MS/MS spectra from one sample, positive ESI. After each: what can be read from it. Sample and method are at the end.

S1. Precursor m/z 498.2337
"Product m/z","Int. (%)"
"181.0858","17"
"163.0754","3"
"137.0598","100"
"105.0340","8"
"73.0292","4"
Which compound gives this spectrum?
C24H36NO10+; most likely C24H32O10 as [M+NH4]+. No structure assigned. Confidence 0.99. Energy setting: 27.5.
Peaks: 181.0858 C10H13O3+; 137.0598 C8H9O2+; 105.0340 C7H5O+; 73.0292 C3H5O2+

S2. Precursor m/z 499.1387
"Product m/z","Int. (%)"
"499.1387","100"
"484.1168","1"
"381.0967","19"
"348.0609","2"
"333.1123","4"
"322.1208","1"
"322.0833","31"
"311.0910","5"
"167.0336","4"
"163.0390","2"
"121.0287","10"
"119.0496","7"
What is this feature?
Best formula C29H22O8 as [M+H]+; not identified further. Energy setting: 27.5.
Peaks: 499.1387 C29H23O8+ (precursor); 381.0967 C21H17O7+ (C8H6O lost); 333.1123 C21H17O4+ (C8H6O4 lost); 322.0833 C19H14O5+•; 311.0910 C18H15O5+ (C11H8O3 lost); 167.0336 C8H7O4+; 163.0390 C9H7O3+; 121.0287 C7H5O2+; 119.0496 C8H7O+

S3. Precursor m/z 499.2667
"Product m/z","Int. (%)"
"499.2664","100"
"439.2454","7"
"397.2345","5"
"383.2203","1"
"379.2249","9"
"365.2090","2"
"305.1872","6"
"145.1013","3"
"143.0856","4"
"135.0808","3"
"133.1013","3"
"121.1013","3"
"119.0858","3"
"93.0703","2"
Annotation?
C27H40NaO7+; most likely C27H40O7 as [M+Na]+. No structure assigned. Confidence 0.99. Energy setting: 27.5.
Peaks: 499.2664 C27H40NaO7+ (precursor); 439.2454 C25H36NaO5+ (C2H4O2 lost); 397.2345 C23H34NaO4+ (C4H6O3 lost); 383.2203 C22H32NaO4+ (C5H8O3 lost); 379.2249 C23H32NaO3+ (C4H8O4 lost); 365.2090 C22H30NaO3+ (C5H10O4 lost); 305.1872 C20H26NaO+ (C7H14O6 lost); 145.1013 C11H13+; 143.0856 C11H11+; 135.0808 C9H11O+; 133.1013 C10H13+; 121.1013 C9H13+; 119.0858 C9H11+; 93.0703 C7H9+
Possible structures for C27H40O7 [M+Na]+ (probability): C=C1C(O)CCC2(C)CC(OC(C)=O)C3=C(C)CC(OC(=O)CC)C(C(OC(C)=O)C12)C3(C)C (in silico) (8%); Hongdoushan B, C=C1C(OC(C)=O)CCC2(C)CC(O)C3=C(C)CC(OC(=O)CC)C(C(OC(C)=O)C12)C3(C)C (7%); C=C1C(OC(C)=O)CCC2(C)CC(OC)C3=C(C)CC(OC(C)=O)C(C(OC(C)=O)C12)C3(C)C (5%); none of these (80%)

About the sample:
Study organism: Taxus wallichiana var. chinensis
Mass spectrometer: Q Exactive
Title: Reference metabolome of Taxus wallichiana var. chinensis, several tissues, redundant spectra removed
